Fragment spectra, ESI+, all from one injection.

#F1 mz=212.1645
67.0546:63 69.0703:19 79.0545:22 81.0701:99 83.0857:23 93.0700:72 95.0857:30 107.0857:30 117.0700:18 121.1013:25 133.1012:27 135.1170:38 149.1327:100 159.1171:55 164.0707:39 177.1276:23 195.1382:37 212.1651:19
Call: Ion formula C12H22NO2+; adduct and structure open. Elutes at 8.1 min.
Peak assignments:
  67.0546 C5H7+
  69.0703 C5H9+
  79.0545 C6H7+
  81.0701 C6H9+
  83.0857 C6H11+
  93.0700 C7H9+
  95.0857 C7H11+
  107.0857 C8H11+
  117.0700 C9H9+ (loss of C3H13NO2)
  121.1013 C9H13+ (loss of C3H9NO2)
  133.1012 C10H13+ (loss of C2H9NO2)
  135.1170 C10H15+ (loss of C2H7NO2)
  149.1327 C11H17+ (loss of CH5NO2)
  159.1171 C12H15+ (loss of 2 H2O + NH3)
  177.1276 C12H17O+ (loss of H2O + NH3)
  195.1382 C12H19O2+ (loss of NH3)
  212.1651 precursor

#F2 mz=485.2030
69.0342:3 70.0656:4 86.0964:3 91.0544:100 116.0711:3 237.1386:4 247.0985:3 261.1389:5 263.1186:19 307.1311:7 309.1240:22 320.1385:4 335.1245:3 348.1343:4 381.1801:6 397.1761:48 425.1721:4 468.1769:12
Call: Ion formula C24H29N4O7+; adduct and structure open. Elutes at 8.5 min.
Peak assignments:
  91.0544 C7H7+
  261.1389 C18H17N2+
  263.1186 C17H15N2O+
  309.1240 C18H17N2O3+
  348.1343 C20H18N3O3+
  381.1801 C22H25N2O4+
  397.1761 C22H25N2O5+ (loss of C2H4N2O2)
  468.1769 C24H26N3O7+ (loss of NH3)

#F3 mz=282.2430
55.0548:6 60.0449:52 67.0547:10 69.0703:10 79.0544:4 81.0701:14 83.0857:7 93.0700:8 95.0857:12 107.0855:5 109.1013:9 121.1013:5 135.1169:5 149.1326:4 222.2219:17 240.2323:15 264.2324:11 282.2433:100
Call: Ion formula C17H32NO2+; adduct and structure open. Elutes at 8.2 min.
Peak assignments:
  55.0548 C4H7+
  60.0449 C2H6NO+
  67.0547 C5H7+
  69.0703 C5H9+
  79.0544 C6H7+
  81.0701 C6H9+
  83.0857 C6H11+
  93.0700 C7H9+
  95.0857 C7H11+
  107.0855 C8H11+
  109.1013 C8H13+
  121.1013 C9H13+
  135.1169 C10H15+
  149.1326 C11H17+
  222.2219 C15H28N+ (loss of C2H4O2)
  240.2323 C15H30NO+ (loss of C2H2O)
  264.2324 C17H30NO+ (loss of H2O)
  282.2433 precursor

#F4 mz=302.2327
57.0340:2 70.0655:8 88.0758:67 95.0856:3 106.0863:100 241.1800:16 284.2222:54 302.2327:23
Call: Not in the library, but it fragments like Lauryl diethanolamide (CCCCCCCCCCCC(=O)N(CCO)CCO) offset by +13.9793 = +O -H2. So [M+H]+ of C16H31NO4. Probably CH2 oxidized to a carbonyl; the site is not known. The scaffold is a hypothesis. Elutes at 8.0 min.
Peak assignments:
  70.0655 C4H8N+
  88.0758 C4H10NO+
  95.0856 C7H11+
  106.0863 C4H12NO2+
  241.1800 C14H25O3+ (loss of C2H7NO)
  284.2222 C16H30NO3+ (loss of H2O)
  302.2327 precursor

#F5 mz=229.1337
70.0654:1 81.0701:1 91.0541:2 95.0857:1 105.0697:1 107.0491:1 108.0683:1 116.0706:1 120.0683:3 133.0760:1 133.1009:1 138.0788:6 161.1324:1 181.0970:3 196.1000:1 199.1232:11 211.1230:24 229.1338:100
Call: Ion C14H17N2O+, likely [M+H]+ of C14H16N2O; structure open. Elutes at 8.0 min.
Peak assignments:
  70.0654 C4H8N+
  81.0701 C6H9+
  91.0541 C7H7+
  95.0857 C7H11+
  120.0683 C7H8N2+•
  138.0788 C7H10N2O+•
  161.1324 C12H17+ (loss of C2N2O)
  199.1232 C13H15N2+ (loss of CH2O)
  211.1230 C14H15N2+ (loss of H2O)
  229.1338 precursor

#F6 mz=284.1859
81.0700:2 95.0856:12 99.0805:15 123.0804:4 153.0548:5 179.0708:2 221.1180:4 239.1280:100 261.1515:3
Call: Ion formula C15H26NO4+; adduct and structure open. Elutes at 8.4 min.
Peak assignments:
  95.0856 C7H11+
  99.0805 C6H11O+
  153.0548 C8H9O3+
  239.1280 C13H19O4+ (loss of C2H7N)

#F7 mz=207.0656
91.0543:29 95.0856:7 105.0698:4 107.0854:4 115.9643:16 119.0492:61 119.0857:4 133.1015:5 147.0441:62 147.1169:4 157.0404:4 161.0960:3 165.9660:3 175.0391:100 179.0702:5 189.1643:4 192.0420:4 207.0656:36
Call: Ion formula C11H11O4+; adduct and structure open. Likely class: Cinnamic acids and derivatives. Elutes at 8.4 min.
Peak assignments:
  91.0543 C7H7+
  105.0698 C8H9+
  107.0854 C8H11+ (loss of C3O4)
  119.0492 C8H7O+ (loss of C3H4O3)
  147.0441 C9H7O2+ (loss of C2H4O2)
  175.0391 C10H7O3+ (loss of CH4O)
  179.0702 C10H11O3+ (loss of CO)
  207.0656 precursor

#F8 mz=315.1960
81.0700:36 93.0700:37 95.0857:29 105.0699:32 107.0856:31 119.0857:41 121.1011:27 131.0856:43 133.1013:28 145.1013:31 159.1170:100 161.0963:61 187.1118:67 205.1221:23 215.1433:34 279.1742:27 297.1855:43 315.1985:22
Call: Ion formula C20H27O3+; adduct and structure open. Elutes at 8.4 min.
Peak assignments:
  81.0700 C6H9+
  93.0700 C7H9+
  95.0857 C7H11+
  105.0699 C8H9+
  107.0856 C8H11+
  119.0857 C9H11+
  121.1011 C9H13+
  131.0856 C10H11+
  133.1013 C10H13+
  145.1013 C11H13+
  159.1170 C12H15+
  161.0963 C11H13O+
  187.1118 C13H15O+
  205.1221 C13H17O2+
  215.1433 C15H19O+
  279.1742 C20H23O+ (loss of 2 H2O)
  297.1855 C20H25O2+ (loss of H2O)
  315.1985 precursor

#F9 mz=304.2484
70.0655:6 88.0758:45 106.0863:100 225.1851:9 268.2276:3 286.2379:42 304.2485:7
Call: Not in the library, but it fragments like a known compound (O=C(CCCCCCCCCO)N(CCO)CCO) offset by +28.0313 = +C2H4. Formula C16H33NO4, [M+H]+. Most simply C2H4 more (chain two carbons longer, or two methyls), position undetermined. The formula is firmer than the structure. Elutes at 7.9 min.
Peak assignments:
  70.0655 C4H8N+
  88.0758 C4H10NO+
  106.0863 C4H12NO2+
  268.2276 C16H30NO2+ (loss of 2 H2O)
  286.2379 C16H32NO3+ (loss of H2O)
  304.2485 precursor

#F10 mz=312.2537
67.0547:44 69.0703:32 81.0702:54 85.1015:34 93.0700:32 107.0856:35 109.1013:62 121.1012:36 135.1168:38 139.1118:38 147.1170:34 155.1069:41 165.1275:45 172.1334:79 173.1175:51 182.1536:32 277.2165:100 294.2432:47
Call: Ion formula C18H34NO3+; adduct and structure open. Elutes at 8.2 min.
Peak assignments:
  67.0547 C5H7+
  69.0703 C5H9+
  81.0702 C6H9+
  85.1015 C6H13+
  93.0700 C7H9+
  107.0856 C8H11+
  109.1013 C8H13+
  121.1012 C9H13+
  135.1168 C10H15+
  139.1118 C9H15O+
  147.1170 C11H15+
  155.1069 C9H15O2+
  165.1275 C11H17O+
  172.1334 C9H18NO2+
  173.1175 C9H17O3+
  182.1536 C11H20NO+
  277.2165 C18H29O2+ (loss of H2O + NH3)
  294.2432 C18H32NO2+ (loss of H2O)

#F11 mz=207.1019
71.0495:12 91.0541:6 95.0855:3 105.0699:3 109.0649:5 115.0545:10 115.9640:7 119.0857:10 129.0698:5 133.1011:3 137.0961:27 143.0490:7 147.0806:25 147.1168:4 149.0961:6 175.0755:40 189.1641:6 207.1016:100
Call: Ion formula C12H15O3+; adduct and structure open. Elutes at 8.1 min.
Peak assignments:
  71.0495 C4H7O+
  91.0541 C7H7+
  95.0855 C7H11+
  105.0699 C8H9+
  109.0649 C7H9O+ (loss of C5H6O2)
  115.0545 C9H7+ (loss of C3H8O3)
  119.0857 C9H11+ (loss of C3H4O3)
  129.0698 C10H9+ (loss of C2H6O3)
  133.1011 C10H13+ (loss of C2H2O3)
  137.0961 C9H13O+ (loss of C3H2O2)
  143.0490 C10H7O+ (loss of C2H8O2)
  147.0806 C10H11O+ (loss of C2H4O2)
  149.0961 C10H13O+ (loss of C2H2O2)
  175.0755 C11H11O2+ (loss of CH4O)
  207.1016 precursor

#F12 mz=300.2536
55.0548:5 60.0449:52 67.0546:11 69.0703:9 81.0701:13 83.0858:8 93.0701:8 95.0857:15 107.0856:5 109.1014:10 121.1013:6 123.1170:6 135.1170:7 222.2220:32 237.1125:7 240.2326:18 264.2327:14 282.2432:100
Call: Ion formula C17H34NO3+; adduct and structure open. Elutes at 8.2 min.
Peak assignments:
  55.0548 C4H7+
  60.0449 C2H6NO+
  67.0546 C5H7+
  69.0703 C5H9+
  81.0701 C6H9+
  83.0858 C6H11+
  93.0701 C7H9+
  95.0857 C7H11+
  107.0856 C8H11+
  109.1014 C8H13+
  121.1013 C9H13+
  123.1170 C9H15+
  135.1170 C10H15+
  222.2220 C15H28N+ (loss of C2H6O3)
  240.2326 C15H30NO+ (loss of C2H4O2)
  264.2327 C17H30NO+ (loss of 2 H2O)
  282.2432 C17H32NO2+ (loss of H2O)

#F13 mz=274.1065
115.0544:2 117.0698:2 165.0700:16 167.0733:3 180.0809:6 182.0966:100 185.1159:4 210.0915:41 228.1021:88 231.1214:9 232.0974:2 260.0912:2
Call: C15H16NO4+ fits the precursor and fragments; [M+H]+ of C15H15NO4. Structure not assigned. Elutes at 7.9 min.
Peak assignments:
  165.0700 C13H9+
  180.0809 C13H10N+ (loss of C2H6O4)
  182.0966 C13H12N+ (loss of C2H4O4)
  210.0915 C14H12NO+ (loss of CH2O2 + H2O)
  228.1021 C14H14NO2+ (loss of CH2O2)

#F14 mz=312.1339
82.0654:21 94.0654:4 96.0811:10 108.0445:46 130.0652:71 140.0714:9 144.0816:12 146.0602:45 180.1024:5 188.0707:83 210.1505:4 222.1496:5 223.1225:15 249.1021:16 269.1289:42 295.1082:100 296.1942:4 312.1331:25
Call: Tentative composition C17H18N3O3+. Elutes at 8.0 min.
Peak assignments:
  82.0654 C5H8N+
  96.0811 C6H10N+
  108.0445 C6H6NO+
  130.0652 C9H8N+
  140.0714 C7H10NO2+
  144.0816 C10H10N+
  146.0602 C9H8NO+
  180.1024 C10H14NO2+
  188.0707 C11H10NO2+
  223.1225 C15H15N2+ (loss of C2H3NO3)
  249.1021 C16H13N2O+ (loss of CH5NO2)
  269.1289 C16H17N2O2+ (loss of HNCO)
  295.1082 C17H15N2O3+ (loss of NH3)
  312.1331 precursor

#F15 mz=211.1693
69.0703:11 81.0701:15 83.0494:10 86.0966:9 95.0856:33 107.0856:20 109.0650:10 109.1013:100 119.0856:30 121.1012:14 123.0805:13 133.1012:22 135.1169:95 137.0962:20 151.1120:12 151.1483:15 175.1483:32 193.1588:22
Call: Ion C13H23O2+, likely [M+H]+ of C13H22O2; structure open. Elutes at 7.9 min.
Peak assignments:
  69.0703 C5H9+
  81.0701 C6H9+
  83.0494 C5H7O+
  95.0856 C7H11+
  107.0856 C8H11+
  109.0650 C7H9O+
  109.1013 C8H13+
  121.1012 C9H13+ (loss of C4H10O2)
  123.0805 C8H11O+ (loss of C5H12O)
  133.1012 C10H13+ (loss of C3H10O2)
  135.1169 C10H15+ (loss of C3H8O2)
  137.0962 C9H13O+ (loss of C4H10O)
  151.1120 C10H15O+ (loss of C3H8O)
  151.1483 C11H19+ (loss of C2H4O2)
  175.1483 C13H19+ (loss of 2 H2O)
  193.1588 C13H21O+ (loss of H2O)

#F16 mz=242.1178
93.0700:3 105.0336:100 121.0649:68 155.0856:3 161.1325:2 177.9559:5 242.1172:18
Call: Ion formula C15H16NO2+; adduct and structure open. Likely class: Phenols. Elutes at 8.0 min.
Peak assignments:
  105.0336 C7H5O+
  121.0649 C8H9O+
  242.1172 precursor

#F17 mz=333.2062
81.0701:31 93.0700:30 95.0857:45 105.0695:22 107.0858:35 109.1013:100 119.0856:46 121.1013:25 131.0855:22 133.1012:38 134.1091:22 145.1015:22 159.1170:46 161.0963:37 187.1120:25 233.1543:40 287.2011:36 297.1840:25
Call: Level 3: related to the [M+H-H2O]+ ion of 7-hydroxy-10-(hydroxymethyl)-4,8,11,15-tetramethylbicyclo[11.2.0]pentadeca-4,8,14-trien-6-one, CC1=CC(=O)C(O)C(C)=CC(CO)C(C)CC2C=C(C)C2CC1, with +O2 (+31.9898 Da). Ion formula C20H29O4+. Treat the relationship as a lead only. Elutes at 8.4 min.
Peak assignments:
  81.0701 C6H9+
  93.0700 C7H9+
  95.0857 C7H11+
  105.0695 C8H9+
  107.0858 C8H11+
  109.1013 C8H13+
  119.0856 C9H11+
  121.1013 C9H13+
  131.0855 C10H11+
  133.1012 C10H13+
  145.1015 C11H13+
  159.1170 C12H15+
  161.0963 C11H13O+
  187.1120 C13H15O+
  233.1543 C15H21O2+
  287.2011 C19H27O2+ (loss of CH2O2)
  297.1840 C20H25O2+ (loss of 2 H2O)

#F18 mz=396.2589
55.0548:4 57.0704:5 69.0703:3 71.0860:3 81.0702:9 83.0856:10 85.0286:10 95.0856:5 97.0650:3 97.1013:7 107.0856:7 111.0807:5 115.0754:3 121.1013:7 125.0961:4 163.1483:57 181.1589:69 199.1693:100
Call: Ion C18H38NO8+, likely [M+NH4]+ of C18H34O8; structure open. Likely class: Fatty Acyls. Elutes at 7.9 min.
Peak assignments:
  57.0704 C4H9+
  81.0702 C6H9+
  83.0856 C6H11+
  85.0286 C4H5O2+
  95.0856 C7H11+
  97.1013 C7H13+
  107.0856 C8H11+
  111.0807 C7H11O+
  121.1013 C9H13+
  125.0961 C8H13O+
  163.1483 C12H19+
  181.1589 C12H21O+
  199.1693 C12H23O2+

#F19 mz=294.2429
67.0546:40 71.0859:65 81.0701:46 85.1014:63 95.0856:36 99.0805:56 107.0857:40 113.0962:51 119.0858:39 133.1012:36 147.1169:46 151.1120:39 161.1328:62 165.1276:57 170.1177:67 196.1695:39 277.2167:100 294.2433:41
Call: Ion formula C18H32NO2+; adduct and structure open. Elutes at 8.1 min.
Peak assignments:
  67.0546 C5H7+
  71.0859 C5H11+
  81.0701 C6H9+
  85.1014 C6H13+
  95.0856 C7H11+
  99.0805 C6H11O+
  107.0857 C8H11+
  113.0962 C7H13O+
  119.0858 C9H11+
  133.1012 C10H13+
  147.1169 C11H15+
  151.1120 C10H15O+
  161.1328 C12H17+
  165.1276 C11H17O+
  170.1177 C9H16NO2+
  196.1695 C12H22NO+ (loss of C6H10O)
  277.2167 C18H29O2+ (loss of NH3)
  294.2433 precursor

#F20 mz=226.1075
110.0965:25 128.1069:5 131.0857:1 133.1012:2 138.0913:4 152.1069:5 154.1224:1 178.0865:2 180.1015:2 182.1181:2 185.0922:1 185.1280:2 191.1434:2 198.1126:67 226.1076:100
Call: Ion formula C11H16NO4+; adduct and structure open. Elutes at 8.3 min.
Peak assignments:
  110.0965 C7H12N+
  128.1069 C7H14NO+ (loss of C4H2O3)
  138.0913 C8H12NO+ (loss of C3H4O3)
  152.1069 C9H14NO+ (loss of C2H2O3)
  198.1126 C10H16NO3+ (loss of CO)
  226.1076 precursor

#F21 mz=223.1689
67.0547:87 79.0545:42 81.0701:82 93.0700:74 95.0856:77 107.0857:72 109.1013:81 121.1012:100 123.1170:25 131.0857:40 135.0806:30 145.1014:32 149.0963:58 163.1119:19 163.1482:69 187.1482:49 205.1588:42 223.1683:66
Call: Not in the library, but it fragments like FA 20:3 offset by -84.0939 = -C6H12. Formula C14H22O2, [M+H]+. Reads as C6H12 fewer (shorter chain). The formula is firmer than the structure. Elutes at 8.3 min.
Peak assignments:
  67.0547 C5H7+
  79.0545 C6H7+
  81.0701 C6H9+
  93.0700 C7H9+
  95.0856 C7H11+
  107.0857 C8H11+
  109.1013 C8H13+
  121.1012 C9H13+
  123.1170 C9H15+
  135.0806 C9H11O+ (loss of C5H12O)
  145.1014 C11H13+ (loss of C3H10O2)
  149.0963 C10H13O+ (loss of C4H10O)
  163.1119 C11H15O+ (loss of C3H8O)
  163.1482 C12H19+ (loss of C2H4O2)
  187.1482 C14H19+ (loss of 2 H2O)
  205.1588 C14H21O+ (loss of H2O)
  223.1683 precursor

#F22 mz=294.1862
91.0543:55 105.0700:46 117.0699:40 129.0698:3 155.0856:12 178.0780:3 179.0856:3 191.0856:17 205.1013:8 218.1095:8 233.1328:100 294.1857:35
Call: Ion formula C20H24NO+; adduct and structure open. Likely class: Dibenzocycloheptenes. Elutes at 7.9 min.
Peak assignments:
  91.0543 C7H7+
  105.0700 C8H9+
  117.0699 C9H9+
  155.0856 C12H11+
  191.0856 C15H11+
  205.1013 C16H13+ (loss of C4H11NO)
  233.1328 C18H17+ (loss of C2H7NO)
  294.1857 precursor

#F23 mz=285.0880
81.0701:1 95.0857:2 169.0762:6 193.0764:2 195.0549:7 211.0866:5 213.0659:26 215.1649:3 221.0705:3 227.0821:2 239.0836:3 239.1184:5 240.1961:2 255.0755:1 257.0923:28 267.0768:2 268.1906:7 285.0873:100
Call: Ion C15H13N2O4+, likely [M+H]+ of C15H12N2O4; structure open. Likely class: Harmala alkaloids. Elutes at 8.2 min.
Peak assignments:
  169.0762 C11H9N2+
  193.0764 C13H9N2+ (loss of C2H4O4)
  195.0549 C12H7N2O+ (loss of C3H6O3)
  211.0866 C13H11N2O+ (loss of C2H2O3)
  213.0659 C12H9N2O2+ (loss of C3H4O2)
  221.0705 C14H9N2O+ (loss of CH2O2 + H2O)
  227.0821 C13H11N2O2+ (loss of C2H2O2)
  255.0755 C14H11N2O3+ (loss of CH2O)
  257.0923 C14H13N2O3+ (loss of CO)
  267.0768 C15H11N2O3+ (loss of H2O)
  285.0873 precursor
Possible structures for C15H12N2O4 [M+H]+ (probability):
  12% O=C(O)c1cc2c([nH]c3ccccc32)c(C(=O)CCO)n1 (in silico)
  3% CC(O)C(=O)c1nc(C(=O)O)cc2c1[nH]c1ccccc12 (in silico)
  3% O=C(CC(O)C(=O)O)c1nccc2c1[nH]c1ccccc12 (in silico)
  82% not listed

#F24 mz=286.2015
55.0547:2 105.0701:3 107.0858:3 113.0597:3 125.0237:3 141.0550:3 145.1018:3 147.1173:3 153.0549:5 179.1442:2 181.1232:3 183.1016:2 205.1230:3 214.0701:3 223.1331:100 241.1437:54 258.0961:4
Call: Ion formula C15H28NO4+; adduct and structure open. Elutes at 8.3 min.
Peak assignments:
  153.0549 C8H9O3+
  223.1331 C13H19O3+ (loss of C2H9NO)
  241.1437 C13H21O4+ (loss of C2H7N)

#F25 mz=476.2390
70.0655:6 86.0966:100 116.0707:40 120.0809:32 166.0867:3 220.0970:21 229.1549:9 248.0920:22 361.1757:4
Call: Ion C24H34N3O7+, likely [M+H]+ of C24H33N3O7; structure open. Likely class: Carboxylic acids and derivatives. Elutes at 8.0 min.
Peak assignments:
  70.0655 C4H8N+
  86.0966 C5H12N+
  116.0707 C5H10NO2+
  120.0809 C8H10N+
  220.0970 C12H14NO3+
  229.1549 C11H21N2O3+
  248.0920 C13H14NO4+
Possible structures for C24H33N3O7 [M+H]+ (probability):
  13% CC(C)CC(NC(=O)C(Cc1ccccc1)NC(=O)CCC(=O)O)C(=O)N1CCCC1C(=O)O (in silico)
  10% CCC(C)C(NC(=O)C(Cc1ccccc1)NC(=O)CCC(=O)O)C(=O)N1CCCC1C(=O)O (in silico)
  77% not listed

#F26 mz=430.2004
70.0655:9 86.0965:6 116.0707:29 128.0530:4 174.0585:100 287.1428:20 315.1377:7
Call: Ion C19H32N3O6S+, likely [M+H]+ of C19H31N3O6S; structure open. Likely class: Carboxylic acids and derivatives. Elutes at 8.0 min.
Peak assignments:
  70.0655 C4H8N+
  86.0965 C5H12N+
  116.0707 C5H10NO2+
  174.0585 C7H12NO2S+
  287.1428 C13H23N2O3S+
  315.1377 C14H23N2O4S+

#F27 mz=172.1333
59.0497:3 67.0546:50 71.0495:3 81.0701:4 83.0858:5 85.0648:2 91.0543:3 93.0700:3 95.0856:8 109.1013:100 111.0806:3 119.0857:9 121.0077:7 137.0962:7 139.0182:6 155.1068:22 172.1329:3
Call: Ion formula C9H18NO2+; adduct and structure open. Elutes at 8.1 min.
Peak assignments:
  67.0546 C5H7+
  81.0701 C6H9+ (loss of C3H9NO2)
  83.0858 C6H11+ (loss of C3H7NO2)
  95.0856 C7H11+ (loss of C2H7NO2)
  109.1013 C8H13+ (loss of CH5NO2)
  119.0857 C9H11+ (loss of 2 H2O + NH3)
  137.0962 C9H13O+ (loss of H2O + NH3)
  155.1068 C9H15O2+ (loss of NH3)
  172.1329 precursor

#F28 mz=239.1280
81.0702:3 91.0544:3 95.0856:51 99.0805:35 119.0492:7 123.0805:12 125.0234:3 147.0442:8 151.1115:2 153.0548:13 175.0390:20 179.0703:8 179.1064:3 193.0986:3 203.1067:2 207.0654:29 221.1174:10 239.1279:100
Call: Ion formula C13H19O4+; adduct and structure open. Elutes at 8.4 min.
Peak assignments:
  81.0702 C6H9+
  91.0544 C7H7+
  95.0856 C7H11+
  99.0805 C6H11O+
  119.0492 C8H7O+
  123.0805 C8H11O+
  125.0234 C6H5O3+
  151.1115 C10H15O+ (loss of C3H4O3)
  153.0548 C8H9O3+ (loss of C5H10O)
  179.0703 C10H11O3+ (loss of C3H8O)
  179.1064 C11H15O2+ (loss of C2H4O2)
  203.1067 C13H15O2+ (loss of 2 H2O)
  221.1174 C13H17O3+ (loss of H2O)
  239.1279 precursor

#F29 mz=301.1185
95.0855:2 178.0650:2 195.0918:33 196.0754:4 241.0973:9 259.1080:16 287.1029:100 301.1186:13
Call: Ion C16H17N2O4+, likely [M+H]+ of C16H16N2O4; structure open. Elutes at 7.9 min.
Peak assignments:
  195.0918 C13H11N2+
  196.0754 C13H10NO+
  241.0973 C14H13N2O2+ (loss of C2H4O2)
  259.1080 C14H15N2O3+ (loss of C2H2O)
  287.1029 C15H15N2O4+ (loss of CH2)
  301.1186 precursor
Possible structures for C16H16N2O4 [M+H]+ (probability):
  16% COC(=O)c1ccc(NC(Cc2ccccc2)C(=O)O)cn1 (in silico)
  84% not listed

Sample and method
Organism or sample type: Bacteroides thetaiotaomicron
Mass spectrometer: Q Exactive
Time: 72 h
Extract: C18 SPE, methanol-water (1:1)
Medium: PSB
Strain: VPI-5482
Treatment: Fries extract
Method: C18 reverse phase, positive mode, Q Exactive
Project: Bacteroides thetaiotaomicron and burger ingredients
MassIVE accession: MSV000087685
